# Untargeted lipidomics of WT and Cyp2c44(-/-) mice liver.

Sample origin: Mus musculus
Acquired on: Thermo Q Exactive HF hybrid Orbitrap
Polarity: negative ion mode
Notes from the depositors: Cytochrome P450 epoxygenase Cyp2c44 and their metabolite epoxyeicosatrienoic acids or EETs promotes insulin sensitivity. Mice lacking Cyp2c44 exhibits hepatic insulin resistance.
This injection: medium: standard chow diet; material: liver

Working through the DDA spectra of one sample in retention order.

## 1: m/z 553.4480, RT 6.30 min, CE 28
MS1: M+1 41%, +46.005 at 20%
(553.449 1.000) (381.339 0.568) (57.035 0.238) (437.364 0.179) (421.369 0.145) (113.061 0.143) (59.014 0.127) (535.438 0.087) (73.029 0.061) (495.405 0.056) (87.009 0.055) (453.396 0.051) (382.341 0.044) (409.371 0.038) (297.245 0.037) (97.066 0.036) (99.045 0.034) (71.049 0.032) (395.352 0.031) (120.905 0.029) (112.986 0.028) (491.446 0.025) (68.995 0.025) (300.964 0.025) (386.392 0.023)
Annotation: C33H61O6-; most likely C33H62O6 as [M-H]-. No structure assigned.

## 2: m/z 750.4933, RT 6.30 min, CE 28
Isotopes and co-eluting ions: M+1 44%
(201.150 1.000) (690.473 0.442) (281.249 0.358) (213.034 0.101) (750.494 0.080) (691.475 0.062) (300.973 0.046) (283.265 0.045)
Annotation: Fragment formulas: 690.473 C36H69NO9P-, 201.150 C11H21O3-. C38H73NO11P-; most likely C37H72NO9P as [M+HCOO]-. No structure assigned. Class: Glycerophospholipids.

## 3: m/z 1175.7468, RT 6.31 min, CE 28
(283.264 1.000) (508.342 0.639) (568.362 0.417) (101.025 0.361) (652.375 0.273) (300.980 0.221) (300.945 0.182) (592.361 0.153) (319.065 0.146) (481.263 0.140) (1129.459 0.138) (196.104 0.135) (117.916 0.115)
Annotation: No confident match or formula.

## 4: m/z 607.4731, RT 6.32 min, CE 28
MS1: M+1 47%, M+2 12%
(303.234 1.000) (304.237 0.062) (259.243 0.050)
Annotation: Ion formula C40H63O4-; adduct and structure open. Class: Fatty Acyls.

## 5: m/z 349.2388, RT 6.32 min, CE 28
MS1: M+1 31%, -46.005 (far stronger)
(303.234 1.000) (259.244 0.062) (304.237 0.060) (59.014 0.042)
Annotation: Ion formula C21H33O4-; adduct and structure open. Class: Fatty Acyls.

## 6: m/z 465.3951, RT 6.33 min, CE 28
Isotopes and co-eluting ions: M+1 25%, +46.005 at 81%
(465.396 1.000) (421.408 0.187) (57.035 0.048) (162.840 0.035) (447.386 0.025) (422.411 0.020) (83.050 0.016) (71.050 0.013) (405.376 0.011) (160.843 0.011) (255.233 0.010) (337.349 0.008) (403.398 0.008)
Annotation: Fragment formulas: 447.386 C29H51O3-, 421.408 C28H53O2-, 57.035 C3H5O-. Ion formula C29H53O4-; adduct and structure open.

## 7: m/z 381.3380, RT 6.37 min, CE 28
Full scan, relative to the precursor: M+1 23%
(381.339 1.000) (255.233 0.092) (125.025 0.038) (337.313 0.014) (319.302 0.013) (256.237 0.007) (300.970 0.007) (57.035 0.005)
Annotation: Fragments: 337.313 C22H41O2-, 319.302 C22H39O-, 255.233 C16H31O2-, 57.035 C3H5O-. Ion formula C24H45O3-; adduct and structure open.

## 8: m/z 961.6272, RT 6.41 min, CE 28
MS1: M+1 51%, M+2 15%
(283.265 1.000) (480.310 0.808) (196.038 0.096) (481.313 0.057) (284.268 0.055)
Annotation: Ion formula C46H95N2O14P2-; adduct and structure open.

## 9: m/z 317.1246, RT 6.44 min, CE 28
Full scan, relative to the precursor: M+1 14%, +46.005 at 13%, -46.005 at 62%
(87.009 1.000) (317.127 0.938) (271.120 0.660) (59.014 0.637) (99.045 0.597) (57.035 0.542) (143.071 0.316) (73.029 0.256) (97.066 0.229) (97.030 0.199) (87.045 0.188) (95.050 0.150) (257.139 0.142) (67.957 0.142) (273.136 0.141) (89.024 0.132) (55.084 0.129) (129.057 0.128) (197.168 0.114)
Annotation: Unassigned.

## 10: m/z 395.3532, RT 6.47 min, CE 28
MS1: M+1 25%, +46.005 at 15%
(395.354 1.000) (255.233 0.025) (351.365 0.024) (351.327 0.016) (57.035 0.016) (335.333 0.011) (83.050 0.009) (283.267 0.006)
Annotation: Ion formula C25H47O3-; adduct and structure open.

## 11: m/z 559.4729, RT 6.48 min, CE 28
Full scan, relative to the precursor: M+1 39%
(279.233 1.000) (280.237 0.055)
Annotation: Ion formula C36H63O4-; adduct and structure open. Another ion of the same compound would help confirm this.

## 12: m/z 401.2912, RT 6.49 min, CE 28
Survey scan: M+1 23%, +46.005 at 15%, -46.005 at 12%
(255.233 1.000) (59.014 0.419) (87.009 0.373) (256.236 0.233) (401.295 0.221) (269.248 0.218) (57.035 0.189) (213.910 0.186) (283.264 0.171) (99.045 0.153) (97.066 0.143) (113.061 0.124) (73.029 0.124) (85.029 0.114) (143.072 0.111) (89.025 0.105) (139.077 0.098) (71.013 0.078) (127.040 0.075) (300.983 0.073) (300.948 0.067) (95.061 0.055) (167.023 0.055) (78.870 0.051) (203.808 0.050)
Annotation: Assigned ions: 255.233 C16H31O2-, 59.014 C2H3O2-. Ion formula C22H41O6-; adduct and structure open.

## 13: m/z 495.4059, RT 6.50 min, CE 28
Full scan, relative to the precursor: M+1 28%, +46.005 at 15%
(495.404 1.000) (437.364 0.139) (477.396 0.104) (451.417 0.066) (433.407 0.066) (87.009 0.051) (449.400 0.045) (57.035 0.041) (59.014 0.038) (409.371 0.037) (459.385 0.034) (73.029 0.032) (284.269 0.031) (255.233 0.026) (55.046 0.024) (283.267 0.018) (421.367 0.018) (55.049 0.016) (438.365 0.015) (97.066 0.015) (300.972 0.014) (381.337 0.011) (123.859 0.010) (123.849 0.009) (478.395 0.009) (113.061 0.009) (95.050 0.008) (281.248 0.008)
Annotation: Ion formula C30H55O5-; adduct and structure open.

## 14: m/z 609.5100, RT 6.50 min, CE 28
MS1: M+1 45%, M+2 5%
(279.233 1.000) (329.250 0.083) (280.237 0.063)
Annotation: Level 4: C37H69O6-.

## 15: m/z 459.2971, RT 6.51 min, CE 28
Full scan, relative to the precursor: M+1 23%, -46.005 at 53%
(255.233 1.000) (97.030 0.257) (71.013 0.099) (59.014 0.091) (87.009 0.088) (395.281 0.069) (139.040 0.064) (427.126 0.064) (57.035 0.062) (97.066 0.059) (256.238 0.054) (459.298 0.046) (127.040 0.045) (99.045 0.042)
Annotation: Fragment formulas: 255.233 C16H31O2-, 97.030 C5H5O2-. Best ion formula, uncertain: C24H43O8-.

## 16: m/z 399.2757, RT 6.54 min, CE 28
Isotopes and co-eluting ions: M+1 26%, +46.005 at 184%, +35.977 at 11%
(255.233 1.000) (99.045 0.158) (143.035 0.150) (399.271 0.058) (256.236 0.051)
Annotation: Fragments: 255.233 C16H31O2-, 143.035 C6H7O4-. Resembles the [M-H]- spectrum of Ascorbyl palmitate (CCCCCCCCCCCCCCCC(=O)OCC(O)C1OC(=O)C(O)=C1O, m/z 413.2545); the precursor differs by +H2 -O. That gives C22H40O6 ([M-H]-). The link is tentative.

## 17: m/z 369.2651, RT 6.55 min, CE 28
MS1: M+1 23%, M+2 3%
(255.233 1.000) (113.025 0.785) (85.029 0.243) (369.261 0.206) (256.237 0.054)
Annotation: Assigned ions: 255.233 C16H31O2-, 113.025 C5H5O3-, 85.029 C4H5O2-. Ion formula C21H37O5-; adduct and structure open. Class: Fatty Acyls.

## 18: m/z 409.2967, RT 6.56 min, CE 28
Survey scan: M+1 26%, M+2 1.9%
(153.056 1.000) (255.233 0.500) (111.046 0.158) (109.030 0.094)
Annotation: Ion formula C24H41O5-; adduct and structure open. Class: Fatty Acyls.

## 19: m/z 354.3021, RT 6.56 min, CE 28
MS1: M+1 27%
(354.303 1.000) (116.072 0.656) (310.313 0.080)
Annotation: C21H40NO3-; most likely C21H41NO3 as [M-H]-. No structure assigned.
Possible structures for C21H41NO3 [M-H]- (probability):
  0.16 N-Palmitoyl valine, CCCCCCCCCCCCCCCC(=O)NC(C(=O)O)C(C)C
  0.04 2-(hexadecanoylamino)pentanoic acid, CCCCCCCCCCCCCCCC(=O)NC(CCC)C(=O)O
  0.80 not listed

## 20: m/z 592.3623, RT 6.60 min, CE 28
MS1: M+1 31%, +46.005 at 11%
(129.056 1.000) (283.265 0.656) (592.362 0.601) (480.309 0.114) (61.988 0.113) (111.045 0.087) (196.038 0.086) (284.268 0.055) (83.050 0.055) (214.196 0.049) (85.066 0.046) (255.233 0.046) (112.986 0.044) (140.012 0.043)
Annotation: Main product ions: 480.309 C23H47NO7P-, 283.265 C18H35O2-, 129.056 C6H9O3-. Ion formula C29H55NO9P-; adduct and structure open. Class: Glycerophospholipids.

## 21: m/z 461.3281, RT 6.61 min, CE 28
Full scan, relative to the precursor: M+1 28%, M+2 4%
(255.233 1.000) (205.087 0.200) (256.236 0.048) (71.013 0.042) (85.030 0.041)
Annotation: C28H45O5-; most likely C28H46O5 as [M-H]-. No structure assigned.

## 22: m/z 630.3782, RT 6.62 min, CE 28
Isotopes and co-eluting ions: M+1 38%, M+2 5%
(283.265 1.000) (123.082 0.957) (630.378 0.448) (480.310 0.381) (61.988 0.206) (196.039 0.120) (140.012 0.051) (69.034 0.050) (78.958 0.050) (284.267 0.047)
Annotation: Fragments: 283.265 C18H35O2-, 123.082 C8H11O-. Formula only (level 4): ion C32H57NO9P-; adduct uncertain.
